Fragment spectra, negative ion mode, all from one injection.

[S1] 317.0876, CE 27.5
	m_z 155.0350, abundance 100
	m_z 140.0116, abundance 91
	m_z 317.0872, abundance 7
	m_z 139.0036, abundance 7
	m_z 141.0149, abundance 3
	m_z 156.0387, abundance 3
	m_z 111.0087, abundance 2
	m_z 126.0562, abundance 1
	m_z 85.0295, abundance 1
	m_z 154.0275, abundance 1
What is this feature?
Likely formula C13H18O9 ([M-H]-, ion C13H17O9-). Confidence 0.99.
Assigned peaks: 140.0116 C6H4O4-•; 155.0350 C7H7O4- loss of C6H10O5; 317.0872 precursor

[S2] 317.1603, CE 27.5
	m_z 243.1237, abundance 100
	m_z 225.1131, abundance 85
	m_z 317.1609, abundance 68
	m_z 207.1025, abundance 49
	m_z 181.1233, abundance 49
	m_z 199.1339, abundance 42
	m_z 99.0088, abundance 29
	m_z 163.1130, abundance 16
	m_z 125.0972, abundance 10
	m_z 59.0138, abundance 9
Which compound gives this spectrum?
Composition C15H25O7-; not identified further. Confidence 1.00.
Assigned peaks: 59.0138 C2H3O2-; 99.0088 C4H3O3-; 125.0972 C8H13O- loss of C7H12O6; 163.1130 C11H15O- loss of C4H10O6; 181.1233 C11H17O2- loss of C4H8O5; 199.1339 C11H19O3- loss of C4H6O4; 207.1025 C12H15O3- loss of C3H10O4; 225.1131 C12H17O4- loss of C3H8O3; 243.1237 C12H19O5- loss of C3H6O2; 317.1609 precursor

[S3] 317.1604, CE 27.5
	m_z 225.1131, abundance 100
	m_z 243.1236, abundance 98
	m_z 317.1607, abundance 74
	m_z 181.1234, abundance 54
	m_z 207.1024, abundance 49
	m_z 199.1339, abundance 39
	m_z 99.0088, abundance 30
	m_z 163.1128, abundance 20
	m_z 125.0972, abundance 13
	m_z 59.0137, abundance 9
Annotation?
Composition C15H25O7-; not identified further. Confidence 1.00.
Assigned peaks: 59.0137 C2H3O2-; 99.0088 C4H3O3-; 125.0972 C8H13O- loss of C7H12O6; 163.1128 C11H15O- loss of C4H10O6; 181.1234 C11H17O2- loss of C4H8O5; 199.1339 C11H19O3- loss of C4H6O4; 207.1024 C12H15O3- loss of C3H10O4; 225.1131 C12H17O4- loss of C3H8O3; 243.1236 C12H19O5- loss of C3H6O2; 317.1607 precursor

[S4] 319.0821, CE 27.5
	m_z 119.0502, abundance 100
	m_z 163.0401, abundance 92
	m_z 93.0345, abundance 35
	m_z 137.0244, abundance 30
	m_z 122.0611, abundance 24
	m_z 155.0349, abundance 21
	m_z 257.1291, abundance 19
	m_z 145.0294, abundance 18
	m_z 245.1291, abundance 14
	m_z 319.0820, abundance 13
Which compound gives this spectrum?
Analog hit: Dattelic acid | O=C(C=Cc1ccc(O)c(O)c1)OC1CC(C(=O)O)=CC(O)C1O | [M-H]- | delta -15.9949 | -O. Likely C16H16O7, observed as [M-H]-. The link is tentative.
Assigned peaks: 93.0345 C6H5O-; 119.0502 C8H7O-; 137.0244 C7H5O3- loss of C9H10O4; 145.0294 C9H5O2- loss of C7H10O5; 155.0349 C7H7O4- loss of C9H8O3; 163.0401 C9H7O3- loss of C7H8O4; 319.0820 precursor

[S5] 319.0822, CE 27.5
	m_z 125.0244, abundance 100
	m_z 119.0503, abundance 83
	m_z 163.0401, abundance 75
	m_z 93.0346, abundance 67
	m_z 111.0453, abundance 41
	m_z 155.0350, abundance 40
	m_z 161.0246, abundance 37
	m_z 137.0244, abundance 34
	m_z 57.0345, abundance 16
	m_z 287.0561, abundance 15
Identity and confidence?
Composition C16H15O7-; not identified further. Confidence 1.00.
Assigned peaks: 57.0345 C3H5O-; 93.0346 C6H5O-; 111.0453 C6H7O2-; 119.0503 C8H7O-; 125.0244 C6H5O3- loss of C10H10O4; 137.0244 C7H5O3- loss of C9H10O4; 155.0350 C7H7O4- loss of C9H8O3; 161.0246 C9H5O3- loss of C7H10O4; 163.0401 C9H7O3- loss of C7H8O4; 287.0561 C15H11O6- loss of CH4O

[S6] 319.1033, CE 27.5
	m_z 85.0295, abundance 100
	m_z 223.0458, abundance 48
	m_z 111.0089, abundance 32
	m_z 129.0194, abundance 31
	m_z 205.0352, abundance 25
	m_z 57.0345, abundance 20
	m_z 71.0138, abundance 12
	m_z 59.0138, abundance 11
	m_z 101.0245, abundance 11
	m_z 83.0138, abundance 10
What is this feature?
Composition C13H19O9-; not identified further. Confidence 0.98.
Assigned peaks: 57.0345 C3H5O-; 59.0138 C2H3O2-; 71.0138 C3H3O2-; 83.0138 C4H3O2-; 85.0295 C4H5O2-; 101.0245 C4H5O3-; 111.0089 C5H3O3-; 129.0194 C5H5O4- loss of C8H14O5; 205.0352 C7H9O7- loss of C6H10O2; 223.0458 C7H11O8- loss of C6H8O

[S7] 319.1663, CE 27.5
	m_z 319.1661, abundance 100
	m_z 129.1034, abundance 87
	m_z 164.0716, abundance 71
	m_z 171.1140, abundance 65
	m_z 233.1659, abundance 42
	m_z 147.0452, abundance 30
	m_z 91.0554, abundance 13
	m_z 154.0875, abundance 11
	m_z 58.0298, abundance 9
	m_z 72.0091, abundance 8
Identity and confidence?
Composition C17H23N2O4-; not identified further. Confidence 1.00.
Assigned peaks: 58.0298 C2H4NO-; 72.0091 C2H2NO2-; 91.0554 C7H7-; 129.1034 C6H13N2O- loss of C11H10O3; 147.0452 C9H7O2- loss of C8H16N2O2; 154.0875 C8H12NO2- loss of C9H11NO2; 164.0716 C9H10NO2- loss of C8H13NO2; 171.1140 C8H15N2O2- loss of C9H8O2; 233.1659 C14H21N2O- loss of C3H2O3; 319.1661 precursor

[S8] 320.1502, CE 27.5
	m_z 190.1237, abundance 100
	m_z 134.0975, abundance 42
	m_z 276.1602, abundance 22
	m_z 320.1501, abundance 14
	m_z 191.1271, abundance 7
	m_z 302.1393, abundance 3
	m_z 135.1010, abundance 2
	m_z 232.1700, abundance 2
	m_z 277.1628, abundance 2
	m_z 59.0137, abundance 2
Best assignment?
Likely formula C17H23NO5 ([M-H]-, ion C17H22NO5-). Confidence 0.99.
Assigned peaks: 134.0975 C9H12N- loss of C8H10O5; 190.1237 C12H16NO- loss of C5H6O4; 276.1602 C16H22NO3- loss of CO2; 320.1501 precursor

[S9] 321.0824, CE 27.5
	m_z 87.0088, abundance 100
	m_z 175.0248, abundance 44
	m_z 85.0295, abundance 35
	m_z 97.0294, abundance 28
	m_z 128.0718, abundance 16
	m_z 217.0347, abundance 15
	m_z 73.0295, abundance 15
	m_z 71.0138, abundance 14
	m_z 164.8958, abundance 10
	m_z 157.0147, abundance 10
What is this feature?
Likely formula C12H18O10 ([M-H]-, ion C12H17O10-). Confidence 0.98.
Candidates for C12H18O10 [M-H]-, with the chance of each: 18% Lepidimoic acid, CC1OC(O)C(OC2OC(C(=O)O)=CC(O)C2O)C(O)C1O; 6% CC(O)C(O)C(O)C(C=O)OC1OC(C(=O)O)=CC(O)C1O; 6% CC(O)C1OC(O)C(OC2OC(C(=O)O)=CC(O)C2O)C1O; 3% O=C1OC(C(O)CO)C(O)=C1OC1OC(CO)C(O)CC1O; 67% not listed
Assigned peaks: 71.0138 C3H3O2-; 73.0295 C3H5O2-; 85.0295 C4H5O2-; 87.0088 C3H3O3-; 97.0294 C5H5O2-; 157.0147 C6H5O5- loss of C6H12O5; 175.0248 C6H7O6- loss of C6H10O4

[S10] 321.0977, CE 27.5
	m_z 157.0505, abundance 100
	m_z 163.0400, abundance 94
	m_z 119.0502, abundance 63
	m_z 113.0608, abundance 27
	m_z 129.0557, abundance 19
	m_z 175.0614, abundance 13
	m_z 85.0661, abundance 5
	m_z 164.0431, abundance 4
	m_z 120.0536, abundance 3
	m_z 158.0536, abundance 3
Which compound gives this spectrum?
Composition C16H17O7-; not identified further. Confidence 1.00.
Assigned peaks: 85.0661 C5H9O-; 113.0608 C6H9O2-; 119.0502 C8H7O-; 129.0557 C6H9O3- loss of C10H8O4; 157.0505 C7H9O4- loss of C9H8O3; 163.0400 C9H7O3- loss of C7H10O4; 175.0614 C7H11O5- loss of C9H6O2

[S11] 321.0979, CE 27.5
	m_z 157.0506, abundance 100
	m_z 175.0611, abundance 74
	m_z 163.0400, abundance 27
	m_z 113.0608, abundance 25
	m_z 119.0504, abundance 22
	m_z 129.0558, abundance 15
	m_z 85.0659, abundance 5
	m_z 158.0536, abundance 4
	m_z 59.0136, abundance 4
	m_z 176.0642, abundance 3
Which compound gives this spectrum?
Composition C16H17O7-; not identified further. Confidence 1.00.
Assigned peaks: 59.0136 C2H3O2-; 85.0659 C5H9O-; 113.0608 C6H9O2-; 119.0504 C8H7O-; 129.0558 C6H9O3- loss of C10H8O4; 157.0506 C7H9O4- loss of C9H8O3; 163.0400 C9H7O3- loss of C7H10O4; 175.0611 C7H11O5- loss of C9H6O2

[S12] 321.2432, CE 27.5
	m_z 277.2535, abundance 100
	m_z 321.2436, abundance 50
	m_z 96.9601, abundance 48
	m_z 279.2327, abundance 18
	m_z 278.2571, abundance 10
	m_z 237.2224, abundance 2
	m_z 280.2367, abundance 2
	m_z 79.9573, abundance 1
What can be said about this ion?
Composition C20H33O3-; not identified further. Confidence 1.00.
Assigned peaks: 277.2535 C19H33O- loss of CO2; 279.2327 C18H31O2- loss of C2H2O; 321.2436 precursor

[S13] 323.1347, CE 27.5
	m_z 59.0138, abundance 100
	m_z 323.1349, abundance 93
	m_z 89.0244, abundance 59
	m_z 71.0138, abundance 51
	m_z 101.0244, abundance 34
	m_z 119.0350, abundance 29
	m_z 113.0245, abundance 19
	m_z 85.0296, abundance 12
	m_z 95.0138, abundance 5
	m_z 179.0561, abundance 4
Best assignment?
Composition C13H23O9-; not identified further. Confidence 1.00.
Assigned peaks: 59.0138 C2H3O2-; 71.0138 C3H3O2-; 85.0296 C4H5O2-; 89.0244 C3H5O3-; 95.0138 C5H3O2-; 101.0244 C4H5O3-; 113.0245 C5H5O3-; 119.0350 C4H7O4-; 323.1349 precursor

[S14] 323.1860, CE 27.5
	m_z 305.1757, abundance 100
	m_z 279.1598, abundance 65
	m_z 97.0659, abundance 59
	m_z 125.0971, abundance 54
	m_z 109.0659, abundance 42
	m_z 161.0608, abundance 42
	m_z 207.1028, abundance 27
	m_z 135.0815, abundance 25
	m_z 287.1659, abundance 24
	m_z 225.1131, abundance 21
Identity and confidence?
Likely formula C18H28O5 ([M-H]-, ion C18H27O5-). Confidence 0.99.
Assigned peaks: 97.0659 C6H9O-; 109.0659 C7H9O-; 125.0971 C8H13O- loss of C10H14O4; 135.0815 C9H11O- loss of C9H16O4; 161.0608 C10H9O2- loss of C8H18O3; 207.1028 C12H15O3- loss of C6H12O2; 225.1131 C12H17O4- loss of C6H10O; 279.1598 C16H23O4- loss of C2H4O; 287.1659 C18H23O3- loss of 2 H2O; 305.1757 C18H25O4- loss of H2O

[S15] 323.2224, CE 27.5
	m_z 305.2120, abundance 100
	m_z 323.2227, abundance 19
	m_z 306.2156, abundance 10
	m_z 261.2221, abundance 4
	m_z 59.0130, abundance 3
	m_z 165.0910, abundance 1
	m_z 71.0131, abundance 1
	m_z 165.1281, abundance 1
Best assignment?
Likely formula C19H32O4 ([M-H]-, ion C19H31O4-). Confidence 0.93.
Candidates for C19H32O4 [M-H]-, with the chance of each: 16% CCCCCC=CCC1C(O)CC(=O)C1CCCCCC(=O)O; 13% CCCCCC=CCC1C2CC(OO2)C1CCCCCC(=O)O; 9% 5-butyl-2-(7-carboxyheptyl)cyclohex-3-ene-1-carboxylic acid, CCCCC1C=CC(CCCCCCCC(=O)O)C(C(=O)O)C1; 4% O=C(O)CCCCCCCC1=C(CCCCCCCC(=O)O)C1 (in silico); 58% not listed
Assigned peaks: 261.2221 C18H29O- loss of CH2O3; 305.2120 C19H29O3- loss of H2O; 323.2227 precursor

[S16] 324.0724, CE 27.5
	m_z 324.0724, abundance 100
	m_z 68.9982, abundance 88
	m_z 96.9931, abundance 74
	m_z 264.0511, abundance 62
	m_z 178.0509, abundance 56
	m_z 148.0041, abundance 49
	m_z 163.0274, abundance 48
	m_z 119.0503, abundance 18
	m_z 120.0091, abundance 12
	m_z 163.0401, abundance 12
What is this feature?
Composition C14H14NO8-; not identified further. Confidence 0.99.
Assigned peaks: 68.9982 C3HO2-; 96.9931 C4HO3-; 119.0503 C8H7O-; 163.0274 C8H5NO3-•; 163.0401 C9H7O3- loss of C5H7NO5; 178.0509 C9H8NO3- loss of C5H6O5; 264.0511 C12H10NO6- loss of C2H4O2; 324.0724 precursor

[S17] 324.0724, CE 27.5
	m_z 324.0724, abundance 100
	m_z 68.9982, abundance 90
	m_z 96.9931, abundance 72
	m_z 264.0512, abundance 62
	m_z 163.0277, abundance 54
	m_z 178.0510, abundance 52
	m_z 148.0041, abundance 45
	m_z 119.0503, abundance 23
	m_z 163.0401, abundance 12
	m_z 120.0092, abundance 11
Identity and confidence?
Composition C14H14NO8-; not identified further. Confidence 0.99.
Assigned peaks: 68.9982 C3HO2-; 96.9931 C4HO3-; 119.0503 C8H7O-; 163.0277 C8H5NO3-•; 163.0401 C9H7O3- loss of C5H7NO5; 178.0510 C9H8NO3- loss of C5H6O5; 264.0512 C12H10NO6- loss of C2H4O2; 324.0724 precursor

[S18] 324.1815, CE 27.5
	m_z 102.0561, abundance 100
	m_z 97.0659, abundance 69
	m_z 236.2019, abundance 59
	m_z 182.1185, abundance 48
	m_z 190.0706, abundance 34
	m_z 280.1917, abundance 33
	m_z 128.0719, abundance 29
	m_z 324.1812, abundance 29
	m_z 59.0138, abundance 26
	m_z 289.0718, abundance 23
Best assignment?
Best ion formula, uncertain: C17H26NO5-. Confidence 0.83.
Assigned peaks: 59.0138 C2H3O2-; 97.0659 C6H9O-; 102.0561 C4H8NO2-; 128.0719 C6H10NO2- loss of C11H16O3; 182.1185 C10H16NO2- loss of C7H10O3; 236.2019 C15H26NO- loss of C2O4; 280.1917 C16H26NO3- loss of CO2; 324.1812 precursor

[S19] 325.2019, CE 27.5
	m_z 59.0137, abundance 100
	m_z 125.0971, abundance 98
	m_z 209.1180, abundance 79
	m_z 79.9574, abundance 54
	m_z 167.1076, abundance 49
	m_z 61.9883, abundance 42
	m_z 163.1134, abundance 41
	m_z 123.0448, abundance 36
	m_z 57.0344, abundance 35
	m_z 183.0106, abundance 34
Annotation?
Composition C18H29O5-; not identified further. Confidence 1.00.
Assigned peaks: 57.0344 C3H5O-; 59.0137 C2H3O2-; 123.0448 C7H7O2-; 125.0971 C8H13O-; 163.1134 C11H15O- loss of C7H14O4; 167.1076 C10H15O2- loss of C8H14O3; 209.1180 C12H17O3- loss of C6H12O2

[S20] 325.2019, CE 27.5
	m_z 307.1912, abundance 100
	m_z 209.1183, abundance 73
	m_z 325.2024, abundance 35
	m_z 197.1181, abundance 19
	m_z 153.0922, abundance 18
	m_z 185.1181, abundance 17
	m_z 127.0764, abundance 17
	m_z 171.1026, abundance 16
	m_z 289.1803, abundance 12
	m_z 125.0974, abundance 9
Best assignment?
Likely formula C18H30O5 ([M-H]-, ion C18H29O5-). Confidence 0.99.
Assigned peaks: 125.0974 C8H13O-; 127.0764 C7H11O2- loss of C11H18O3; 153.0922 C9H13O2- loss of C9H16O3; 171.1026 C9H15O3- loss of C9H14O2; 185.1181 C10H17O3- loss of C8H12O2; 197.1181 C11H17O3- loss of C7H12O2; 209.1183 C12H17O3- loss of C6H12O2; 307.1912 C18H27O4- loss of H2O; 325.2024 precursor

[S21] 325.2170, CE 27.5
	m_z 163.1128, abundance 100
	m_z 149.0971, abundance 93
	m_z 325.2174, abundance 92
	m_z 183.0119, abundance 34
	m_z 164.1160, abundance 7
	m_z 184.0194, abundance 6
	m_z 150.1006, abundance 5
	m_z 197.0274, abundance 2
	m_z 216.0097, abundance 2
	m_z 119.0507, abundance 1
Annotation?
Likely formula C22H30O2 ([M-H]-, ion C22H29O2-). Confidence 1.00.
Candidates for C22H30O2 [M-H]-, with the chance of each: 19% Cc1cc(Cc2cc(C)cc(C(C)(C)C)c2O)c(O)c(C(C)C)c1; 5% Cc1cc(Cc2cccc(C(C)(C)C)c2O)c(O)c(C(C)(C)C)c1; 4% Cc1cc(Cc2cc(C(C)(C)C)ccc2O)c(O)c(C(C)(C)C)c1; 3% Cc1cc(O)c(C(C)C)cc1Cc1cc(C(C)(C)C)c(O)cc1C; 3% Cc1cc(C(C)(C)C)cc(Cc2cc(C(C)(C)C)ccc2O)c1O (in silico); 66% not listed
Assigned peaks: 149.0971 C10H13O- loss of C12H16O; 163.1128 C11H15O- loss of C11H14O; 325.2174 precursor

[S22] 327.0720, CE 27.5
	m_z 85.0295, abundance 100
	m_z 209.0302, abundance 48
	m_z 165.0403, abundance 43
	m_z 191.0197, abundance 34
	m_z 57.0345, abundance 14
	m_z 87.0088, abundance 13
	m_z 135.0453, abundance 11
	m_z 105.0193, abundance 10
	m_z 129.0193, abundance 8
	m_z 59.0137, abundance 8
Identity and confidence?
Likely formula C14H16O9 ([M-H]-, ion C14H15O9-). Class: Organooxygen compounds. Confidence 0.99.
Candidates for C14H16O9 [M-H]-, with the chance of each: 19% O=C(Cc1ccccc1)OC(C(=O)O)C(O)C(O)C(O)C(=O)O (in silico); 81% not listed
Assigned peaks: 57.0345 C3H5O-; 59.0137 C2H3O2-; 85.0295 C4H5O2-; 87.0088 C3H3O3-; 105.0193 C3H5O4-; 129.0193 C5H5O4- loss of C9H10O5; 135.0453 C8H7O2- loss of C6H8O7; 165.0403 C5H9O6- loss of C9H6O3; 191.0197 C6H7O7- loss of C8H8O2; 209.0302 C6H9O8- loss of C8H6O

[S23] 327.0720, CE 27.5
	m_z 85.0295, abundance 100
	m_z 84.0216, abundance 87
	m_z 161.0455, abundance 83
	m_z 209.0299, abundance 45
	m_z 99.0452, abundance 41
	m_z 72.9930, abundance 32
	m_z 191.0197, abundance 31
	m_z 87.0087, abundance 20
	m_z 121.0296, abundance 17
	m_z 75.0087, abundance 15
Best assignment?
Likely formula C14H16O9 ([M-H]-, ion C14H15O9-). Confidence 0.98.
Candidates for C14H16O9 [M-H]-, with the chance of each: 19% O=C(Cc1ccccc1)OC(C(=O)O)C(O)C(O)C(O)C(=O)O (in silico); 81% not listed
Assigned peaks: 72.9930 C2HO3-; 75.0087 C2H3O3-; 85.0295 C4H5O2-; 87.0087 C3H3O3-; 99.0452 C5H7O2-; 121.0296 C7H5O2-; 161.0455 C6H9O5- loss of C8H6O4; 191.0197 C6H7O7- loss of C8H8O2; 209.0299 C6H9O8- loss of C8H6O

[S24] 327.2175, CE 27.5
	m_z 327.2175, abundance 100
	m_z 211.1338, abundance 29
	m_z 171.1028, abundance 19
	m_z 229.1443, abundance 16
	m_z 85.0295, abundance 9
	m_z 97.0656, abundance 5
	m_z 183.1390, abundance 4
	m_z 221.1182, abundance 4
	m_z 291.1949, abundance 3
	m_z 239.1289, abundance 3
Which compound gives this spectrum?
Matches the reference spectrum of FA 18:2;O3: C18H32O5, ion [M-H]-.
Assigned peaks: 85.0295 C4H5O2-; 97.0656 C6H9O-; 171.1028 C9H15O3- loss of C9H16O2; 183.1390 C11H19O2- loss of C7H12O3; 211.1338 C12H19O3- loss of C6H12O2; 229.1443 C12H21O4- loss of C6H10O; 239.1289 C13H19O4- loss of C5H12O; 327.2175 precursor

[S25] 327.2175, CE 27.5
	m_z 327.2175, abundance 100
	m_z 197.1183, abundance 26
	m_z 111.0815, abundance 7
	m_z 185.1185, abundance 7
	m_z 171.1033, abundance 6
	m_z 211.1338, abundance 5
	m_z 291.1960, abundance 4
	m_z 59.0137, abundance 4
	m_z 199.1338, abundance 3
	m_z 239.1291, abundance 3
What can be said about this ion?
Composition C18H31O5-; not identified further. Confidence 1.00.
Assigned peaks: 59.0137 C2H3O2-; 111.0815 C7H11O-; 171.1033 C9H15O3- loss of C9H16O2; 185.1185 C10H17O3- loss of C8H14O2; 197.1183 C11H17O3- loss of C7H14O2; 199.1338 C11H19O3- loss of C7H12O2; 211.1338 C12H19O3- loss of C6H12O2; 239.1291 C13H19O4- loss of C5H12O; 327.2175 precursor

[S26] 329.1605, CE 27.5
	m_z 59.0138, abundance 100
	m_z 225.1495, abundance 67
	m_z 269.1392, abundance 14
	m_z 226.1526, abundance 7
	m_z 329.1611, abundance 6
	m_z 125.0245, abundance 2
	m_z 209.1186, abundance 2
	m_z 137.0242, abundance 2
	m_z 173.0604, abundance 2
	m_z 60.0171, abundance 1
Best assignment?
Composition C16H25O7-; not identified further. Confidence 1.00.
Assigned peaks: 59.0138 C2H3O2-; 225.1495 C13H21O3- loss of C3H4O4; 269.1392 C14H21O5- loss of C2H4O2; 329.1611 precursor

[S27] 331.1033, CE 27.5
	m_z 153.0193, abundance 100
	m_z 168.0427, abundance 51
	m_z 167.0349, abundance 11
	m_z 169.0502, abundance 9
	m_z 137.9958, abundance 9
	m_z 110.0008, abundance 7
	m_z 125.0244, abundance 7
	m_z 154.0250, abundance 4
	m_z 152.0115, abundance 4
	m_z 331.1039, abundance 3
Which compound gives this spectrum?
Composition C14H19O9-; not identified further. Confidence 1.00.
Assigned peaks: 125.0244 C6H5O3-; 153.0193 C7H5O4- loss of C7H14O5; 167.0349 C8H7O4- loss of C6H12O5; 168.0427 C8H8O4-•; 169.0502 C8H9O4- loss of C6H10O5; 331.1039 precursor

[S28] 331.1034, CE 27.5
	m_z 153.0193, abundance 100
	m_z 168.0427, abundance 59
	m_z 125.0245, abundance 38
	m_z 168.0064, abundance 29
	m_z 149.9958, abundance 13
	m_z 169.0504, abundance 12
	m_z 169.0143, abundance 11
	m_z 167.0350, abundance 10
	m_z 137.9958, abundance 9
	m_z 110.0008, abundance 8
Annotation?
Composition C14H19O9-; not identified further. Class: Organooxygen compounds. Confidence 1.00.
Assigned peaks: 125.0245 C6H5O3-; 153.0193 C7H5O4- loss of C7H14O5; 167.0350 C8H7O4- loss of C6H12O5; 168.0064 C7H4O5-•; 168.0427 C8H8O4-•; 169.0143 C7H5O5- loss of C7H14O4; 169.0504 C8H9O4- loss of C6H10O5

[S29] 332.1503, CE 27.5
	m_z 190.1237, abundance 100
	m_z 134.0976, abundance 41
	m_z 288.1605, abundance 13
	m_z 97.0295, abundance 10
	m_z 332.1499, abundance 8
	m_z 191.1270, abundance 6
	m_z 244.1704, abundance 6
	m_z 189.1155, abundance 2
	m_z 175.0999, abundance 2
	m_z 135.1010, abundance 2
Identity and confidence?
Likely formula C18H23NO5 ([M-H]-, ion C18H22NO5-). Confidence 1.00.
Candidates for C18H23NO5 [M-H]-, with the chance of each: 15% Seneciphylline, C=C1CC(=CC)C(=O)OC2CCN3CC=C(COC(=O)C1(C)O)C23; 85% not listed
Assigned peaks: 97.0295 C5H5O2-; 134.0976 C9H12N- loss of C9H10O5; 190.1237 C12H16NO- loss of C6H6O4; 244.1704 C16H22NO- loss of C2O4; 288.1605 C17H22NO3- loss of CO2; 332.1499 precursor

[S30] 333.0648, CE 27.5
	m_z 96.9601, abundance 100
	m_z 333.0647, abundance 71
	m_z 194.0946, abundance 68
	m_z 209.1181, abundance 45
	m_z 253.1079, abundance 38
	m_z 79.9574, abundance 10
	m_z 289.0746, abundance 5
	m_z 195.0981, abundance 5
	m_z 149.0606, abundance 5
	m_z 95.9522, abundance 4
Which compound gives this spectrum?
Likely formula C13H18O8S ([M-H]-, ion C13H17O8S-). Confidence 0.99.
Assigned peaks: 96.9601 HO4S-; 149.0606 C9H9O2- loss of C4H8O6S; 194.0946 C11H14O3-•; 209.1181 C12H17O3- loss of CO5S; 253.1079 C13H17O5- loss of SO3; 289.0746 C12H17O6S- loss of CO2; 333.0647 precursor

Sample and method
Source given for the study: Saraca dives
Mass spectrometer: Q Exactive
Title: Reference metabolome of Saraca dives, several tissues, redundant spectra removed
